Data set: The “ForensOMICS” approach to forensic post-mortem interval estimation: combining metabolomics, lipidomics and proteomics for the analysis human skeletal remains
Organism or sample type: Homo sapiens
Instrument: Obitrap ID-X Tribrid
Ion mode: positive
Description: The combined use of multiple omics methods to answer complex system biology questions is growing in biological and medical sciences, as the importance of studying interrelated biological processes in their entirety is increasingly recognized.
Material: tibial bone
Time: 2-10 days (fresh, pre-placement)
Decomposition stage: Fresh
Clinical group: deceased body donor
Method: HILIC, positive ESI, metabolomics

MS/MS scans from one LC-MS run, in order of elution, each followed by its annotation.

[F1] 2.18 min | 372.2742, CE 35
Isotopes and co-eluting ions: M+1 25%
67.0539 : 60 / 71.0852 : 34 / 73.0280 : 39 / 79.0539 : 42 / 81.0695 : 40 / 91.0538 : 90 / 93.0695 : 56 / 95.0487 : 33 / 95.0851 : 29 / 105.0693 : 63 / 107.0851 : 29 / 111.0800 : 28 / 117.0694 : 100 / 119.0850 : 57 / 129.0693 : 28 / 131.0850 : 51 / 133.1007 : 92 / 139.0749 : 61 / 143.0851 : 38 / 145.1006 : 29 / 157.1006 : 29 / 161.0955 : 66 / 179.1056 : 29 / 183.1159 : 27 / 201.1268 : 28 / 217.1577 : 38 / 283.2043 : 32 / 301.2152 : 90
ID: Ion C20H38NO5+, likely [M+NH4]+ of C20H34O5; structure open. Likely class: Fatty Acyls. Estimated probability 0.93.
Fragment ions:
  301.2152: C20H29O2+ (loss of H9NO3)
  283.2043: C20H27O+ (loss of H11NO4)
  201.1268: C14H17O+
  183.1159: C14H15+
  179.1056: C11H15O2+
  161.0955: C11H13O+
  157.1006: C12H13+
  145.1006: C11H13+
  143.0851: C11H11+
  139.0749: C8H11O2+
  133.1007: C10H13+
  131.0850: C10H11+
  129.0693: C10H9+
  119.0850: C9H11+
  117.0694: C9H9+
  111.0800: C7H11O+
  107.0851: C8H11+
  105.0693: C8H9+
  95.0851: C7H11+
  95.0487: C6H7O+
  93.0695: C7H9+
  91.0538: C7H7+
  81.0695: C6H9+
  79.0539: C6H7+
  73.0280: C3H5O2+
  71.0852: C5H11+
  67.0539: C5H7+
Structure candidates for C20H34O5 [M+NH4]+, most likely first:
  13,14-dihydro-15-keto-PGF2alpha (LMFA03010027), CCCCCC(=O)CCC1C(O)CC(O)C1CC=CCCCC(=O)O (35%)
  something else (65%)

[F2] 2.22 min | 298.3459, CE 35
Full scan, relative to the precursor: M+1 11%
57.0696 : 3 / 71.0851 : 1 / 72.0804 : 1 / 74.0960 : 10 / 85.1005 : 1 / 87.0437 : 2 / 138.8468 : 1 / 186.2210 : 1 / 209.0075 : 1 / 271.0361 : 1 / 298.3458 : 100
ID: The ion is C20H44N+. Likely class: Organonitrogen compounds. Estimated probability 1.00.
Fragment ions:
  298.3458: C20H44N+ precursor
  186.2210: C12H28N+
  85.1005: C6H13+
  74.0960: C4H12N+
  72.0804: C4H10N+
  71.0851: C5H11+
  57.0696: C4H9+

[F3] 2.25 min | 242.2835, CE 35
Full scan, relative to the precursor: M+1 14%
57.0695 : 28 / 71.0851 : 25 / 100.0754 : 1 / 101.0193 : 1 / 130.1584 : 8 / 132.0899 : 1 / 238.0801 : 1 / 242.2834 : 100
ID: The ion is C16H36N+. Likely class: Organonitrogen compounds. Estimated probability 1.00.
Fragment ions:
  242.2834: C16H36N+ precursor
  130.1584: C8H20N+
  71.0851: C5H11+
  57.0695: C4H9+

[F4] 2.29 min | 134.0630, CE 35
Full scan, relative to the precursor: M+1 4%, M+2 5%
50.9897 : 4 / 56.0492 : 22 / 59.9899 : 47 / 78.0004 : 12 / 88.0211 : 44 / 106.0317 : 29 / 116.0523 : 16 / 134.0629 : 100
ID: Ion C5H12NOS+, likely [M+H]+ of C5H11NOS; structure open. Estimated probability 0.98.
Fragment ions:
  134.0629: C5H12NOS+ precursor
  116.0523: C5H10NS+ (loss of H2O)
  106.0317: C3H8NOS+ (loss of C2H4)
  88.0211: C3H6NS+ (loss of C2H6O)
  78.0004: CH4NOS+ (loss of C4H8)
  59.9899: CH2NS+ (loss of C4H10O)
  56.0492: C3H6N+ (loss of C2H6OS)
  50.9897: H3OS+ (loss of C5H9N)

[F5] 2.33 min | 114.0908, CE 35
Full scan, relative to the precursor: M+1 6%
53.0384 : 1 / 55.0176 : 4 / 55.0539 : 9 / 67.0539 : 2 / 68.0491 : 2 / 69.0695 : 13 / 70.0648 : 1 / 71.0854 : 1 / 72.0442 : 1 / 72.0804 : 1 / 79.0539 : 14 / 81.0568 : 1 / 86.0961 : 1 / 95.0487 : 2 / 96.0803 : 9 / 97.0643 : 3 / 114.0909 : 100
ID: The ion is C6H12NO+. Estimated probability 1.00.
Fragment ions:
  114.0909: C6H12NO+ precursor
  97.0643: C6H9O+ (loss of NH3)
  96.0803: C6H10N+ (loss of H2O)
  86.0961: C5H12N+ (loss of CO)
  79.0539: C6H7+ (loss of H2O + NH3)
  72.0804: C4H10N+ (loss of C2H2O)
  72.0442: C3H6NO+ (loss of C3H6)
  71.0854: C5H11+ (loss of HNCO)
  70.0648: C4H8N+ (loss of C2H4O)
  69.0695: C5H9+ (loss of CH3NO)
  68.0491: C4H6N+ (loss of C2H6O)
  67.0539: C5H7+ (loss of CH5NO)
  55.0539: C4H7+ (loss of C2H5NO)
  55.0176: C3H3O+ (loss of C3H9N)
  53.0384: C4H5+ (loss of C2H7NO)

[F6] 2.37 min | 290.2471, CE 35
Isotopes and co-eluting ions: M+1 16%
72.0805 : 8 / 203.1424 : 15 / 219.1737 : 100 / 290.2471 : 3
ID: The ion is C19H32NO+. Likely class: Benzene and substituted derivatives. Estimated probability 0.99.
Fragment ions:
  290.2471: C19H32NO+ precursor
  219.1737: C15H23O+ (loss of C4H9N)
  203.1424: C14H19O+ (loss of C5H13N)
  72.0805: C4H10N+

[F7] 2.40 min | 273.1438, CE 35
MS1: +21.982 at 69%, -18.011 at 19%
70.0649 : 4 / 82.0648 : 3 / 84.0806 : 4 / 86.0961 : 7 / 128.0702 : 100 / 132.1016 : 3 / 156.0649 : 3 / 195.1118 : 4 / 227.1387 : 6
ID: Ion C12H21N2O5+, likely [M+H]+ of C12H20N2O5; structure open. Likely class: Carboxylic acids and derivatives. Estimated probability 0.98.
Fragment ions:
  227.1387: C11H19N2O3+ (loss of CH2O2)
  195.1118: C10H15N2O2+ (loss of C2H6O3)
  128.0702: C6H10NO2+
  86.0961: C5H12N+
  84.0806: C5H10N+
Structure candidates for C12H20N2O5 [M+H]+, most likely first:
  COC(=O)N1CCCC1C(=O)NC(C(=O)O)C(C)C (in silico) (22%)
  something else (78%)

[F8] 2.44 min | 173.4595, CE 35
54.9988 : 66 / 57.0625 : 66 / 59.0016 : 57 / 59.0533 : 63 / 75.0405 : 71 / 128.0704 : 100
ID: Not annotated.

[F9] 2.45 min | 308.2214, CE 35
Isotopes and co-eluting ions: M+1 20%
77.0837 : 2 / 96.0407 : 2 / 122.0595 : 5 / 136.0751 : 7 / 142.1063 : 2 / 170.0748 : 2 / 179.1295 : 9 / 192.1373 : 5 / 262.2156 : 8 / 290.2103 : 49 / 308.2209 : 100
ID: Ion C18H30NO3+, likely [M+H]+ of C18H29NO3; structure open. Estimated probability 0.97.
Fragment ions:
  308.2209: C18H30NO3+ precursor
  290.2103: C18H28NO2+ (loss of H2O)
  262.2156: C17H28NO+ (loss of CH2O2)
  192.1373: C12H18NO+
  179.1295: C11H17NO+•
  136.0751: C8H10NO+
  122.0595: C7H8NO+

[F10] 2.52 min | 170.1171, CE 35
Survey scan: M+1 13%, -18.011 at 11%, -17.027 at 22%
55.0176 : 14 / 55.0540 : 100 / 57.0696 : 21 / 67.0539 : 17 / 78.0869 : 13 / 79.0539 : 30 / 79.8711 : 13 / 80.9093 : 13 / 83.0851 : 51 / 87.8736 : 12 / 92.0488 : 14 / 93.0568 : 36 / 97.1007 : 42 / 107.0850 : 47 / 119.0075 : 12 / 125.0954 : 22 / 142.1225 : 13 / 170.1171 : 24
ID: The ion is C9H16NO2+. Estimated probability 1.00.
Fragment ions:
  170.1171: C9H16NO2+ precursor
  142.1225: C8H16NO+ (loss of CO)
  125.0954: C8H13O+ (loss of CH3NO)
  107.0850: C8H11+ (loss of CH5NO2)
  97.1007: C7H13+ (loss of C2H3NO2)
  93.0568: C6H7N+•
  92.0488: C6H6N+ (loss of C3H10O2)
  83.0851: C6H11+ (loss of C3H5NO2)
  79.0539: C6H7+ (loss of C3H9NO2)
  67.0539: C5H7+
  57.0696: C4H9+
  55.0540: C4H7+
  55.0176: C3H3O+

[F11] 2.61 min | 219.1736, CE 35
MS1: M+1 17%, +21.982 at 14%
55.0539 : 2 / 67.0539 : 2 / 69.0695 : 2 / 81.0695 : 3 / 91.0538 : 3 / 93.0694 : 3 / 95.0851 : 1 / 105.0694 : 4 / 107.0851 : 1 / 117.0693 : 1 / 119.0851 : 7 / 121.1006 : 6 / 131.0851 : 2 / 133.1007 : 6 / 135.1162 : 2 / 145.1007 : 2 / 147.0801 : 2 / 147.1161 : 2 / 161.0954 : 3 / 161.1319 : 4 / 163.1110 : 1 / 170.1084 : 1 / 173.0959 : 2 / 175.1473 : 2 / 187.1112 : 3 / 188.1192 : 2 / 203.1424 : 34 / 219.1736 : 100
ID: The ion is C15H23O+. Likely class: Benzene and substituted derivatives. May be an in-source fragment. Estimated probability 1.00.
Fragment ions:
  219.1736: C15H23O+ precursor
  203.1424: C14H19O+ (loss of CH4)
  175.1473: C13H19+ (loss of C2H4O)
  161.1319: C12H17+ (loss of C3H6O)
  161.0954: C11H13O+ (loss of C4H10)
  147.1161: C11H15+ (loss of C4H8O)
  147.0801: C10H11O+ (loss of C5H12)
  145.1007: C11H13+ (loss of C4H10O)
  135.1162: C10H15+ (loss of C5H8O)
  133.1007: C10H13+ (loss of C5H10O)
  131.0851: C10H11+ (loss of C5H12O)
  121.1006: C9H13+ (loss of C6H10O)
  119.0851: C9H11+
  105.0694: C8H9+
  93.0694: C7H9+
  91.0538: C7H7+
  81.0695: C6H9+
  69.0695: C5H9+
  67.0539: C5H7+
  55.0539: C4H7+

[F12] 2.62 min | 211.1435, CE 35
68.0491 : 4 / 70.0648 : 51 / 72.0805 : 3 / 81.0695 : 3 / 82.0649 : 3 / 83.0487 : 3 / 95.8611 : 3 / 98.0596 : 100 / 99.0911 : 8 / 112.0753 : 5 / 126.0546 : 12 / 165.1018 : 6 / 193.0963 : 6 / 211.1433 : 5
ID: The ion is C11H19N2O2+. Likely class: Carboxylic acids and derivatives. Estimated probability 1.00.
Fragment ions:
  211.1433: C11H19N2O2+ precursor
  165.1018: C9H13N2O+ (loss of C2H6O)
  126.0546: C6H8NO2+ (loss of C5H11N)
  112.0753: C6H10NO+ (loss of C5H9NO)
  99.0911: C5H11N2+
  98.0596: C5H8NO+
  70.0648: C4H8N+

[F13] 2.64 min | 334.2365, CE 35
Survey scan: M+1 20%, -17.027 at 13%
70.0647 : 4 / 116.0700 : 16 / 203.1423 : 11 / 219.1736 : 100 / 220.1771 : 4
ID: Ion C20H32NO3+, likely [M+H]+ of C20H31NO3; structure open. Likely class: Carboxylic acids and derivatives. Estimated probability 1.00.
Fragment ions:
  219.1736: C15H23O+
  203.1423: C14H19O+
  116.0700: C5H10NO2+
  70.0647: C4H8N+
Structure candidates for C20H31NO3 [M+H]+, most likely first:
  CC(C)(C)c1cc(CN2CCCC2C(=O)O)cc(C(C)(C)C)c1O (in silico) (22%)
  something else (78%)

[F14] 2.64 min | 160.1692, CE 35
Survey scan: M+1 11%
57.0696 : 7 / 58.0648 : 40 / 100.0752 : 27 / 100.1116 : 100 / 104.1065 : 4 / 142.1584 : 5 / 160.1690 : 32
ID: Ion C9H22NO+, likely [M+H]+ of C9H21NO; structure open. Estimated probability 0.98.
Fragment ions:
  160.1690: C9H22NO+ precursor
  142.1584: C9H20N+ (loss of H2O)
  100.1116: C6H14N+ (loss of C3H8O)
  58.0648: C3H8N+
  57.0696: C4H9+
Structure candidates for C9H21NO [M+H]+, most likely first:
  4-[butyl(methyl)amino]butan-2-ol, CCCCN(C)CCC(C)O (in silico) (15%)
  something else (85%)

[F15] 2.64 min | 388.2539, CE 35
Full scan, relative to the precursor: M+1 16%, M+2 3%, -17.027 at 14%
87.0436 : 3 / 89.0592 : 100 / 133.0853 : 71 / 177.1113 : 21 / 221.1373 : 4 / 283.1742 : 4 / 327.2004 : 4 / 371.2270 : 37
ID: [M+NH4]+ of C16H34O9: Octaethylene glycol, OCCOCCOCCOCCOCCOCCOCCOCCO, or an isomer much like it. Likely class: Organooxygen compounds. Estimated probability 0.94.
Fragment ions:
  371.2270: C16H35O9+ (loss of NH3)
  327.2004: C14H31O8+ (loss of C2H7NO)
  283.1742: C12H27O7+
  177.1113: C8H17O4+
  133.0853: C6H13O3+
  89.0592: C4H9O2+
Structure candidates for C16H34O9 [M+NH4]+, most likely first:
  Octaethylene glycol, OCCOCCOCCOCCOCCOCCOCCOCCO (46%)
  something else (54%)

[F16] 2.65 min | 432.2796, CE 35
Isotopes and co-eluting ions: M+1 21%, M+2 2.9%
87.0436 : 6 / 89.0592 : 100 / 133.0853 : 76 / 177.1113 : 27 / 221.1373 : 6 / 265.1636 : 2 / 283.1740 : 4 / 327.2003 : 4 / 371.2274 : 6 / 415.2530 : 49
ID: [M+NH4]+ of C18H38O10: Nonaethylene glycol, OCCOCCOCCOCCOCCOCCOCCOCCOCCO, or an isomer much like it. Likely class: Organooxygen compounds. Estimated probability 0.94.
Fragment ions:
  415.2530: C18H39O10+ (loss of NH3)
  221.1373: C10H21O5+
  177.1113: C8H17O4+
  133.0853: C6H13O3+
  89.0592: C4H9O2+
  87.0436: C4H7O2+
Structure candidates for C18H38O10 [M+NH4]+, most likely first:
  Nonaethylene glycol, OCCOCCOCCOCCOCCOCCOCCOCCOCCO (44%)
  something else (56%)

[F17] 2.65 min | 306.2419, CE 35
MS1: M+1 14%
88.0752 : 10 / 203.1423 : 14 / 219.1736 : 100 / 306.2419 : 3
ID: The ion is C19H32NO2+. Likely class: Benzene and substituted derivatives. Estimated probability 1.00.
Fragment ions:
  306.2419: C19H32NO2+ precursor
  219.1736: C15H23O+ (loss of C4H9NO)
  203.1423: C14H19O+
  88.0752: C4H10NO+

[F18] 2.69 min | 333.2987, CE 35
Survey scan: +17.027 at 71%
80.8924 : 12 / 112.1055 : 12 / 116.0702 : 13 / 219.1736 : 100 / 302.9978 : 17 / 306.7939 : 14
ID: No confident match or formula.

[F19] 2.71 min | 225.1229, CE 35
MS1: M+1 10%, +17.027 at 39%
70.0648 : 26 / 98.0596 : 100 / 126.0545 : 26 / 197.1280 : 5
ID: The ion is C11H17N2O3+. Estimated probability 0.99.
Fragment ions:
  197.1280: C10H17N2O2+ (loss of CO)
  126.0545: C6H8NO2+ (loss of C5H9NO)
  98.0596: C5H8NO+
  70.0648: C4H8N+
Structure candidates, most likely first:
  O=CC1CCCN1C(=O)C1CCCN1C=O as [M+H]+ (27%)
  CC(C)C(NC(=O)C1CCCN1C=O)C(=O)O as [M+H-H2O]+ (in silico) (4%)
  something else (69%)

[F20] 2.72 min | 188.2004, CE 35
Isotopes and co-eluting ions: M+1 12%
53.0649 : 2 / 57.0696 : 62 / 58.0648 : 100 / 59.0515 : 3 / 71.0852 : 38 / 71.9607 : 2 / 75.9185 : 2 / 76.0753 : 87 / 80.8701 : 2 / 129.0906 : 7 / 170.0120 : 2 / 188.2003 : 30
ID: Ion C11H26NO+, likely [M+H]+ of C11H25NO; structure open. Likely class: Organonitrogen compounds. Estimated probability 1.00.
Fragment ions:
  188.2003: C11H26NO+ precursor
  76.0753: C3H10NO+
  71.0852: C5H11+
  58.0648: C3H8N+
  57.0696: C4H9+
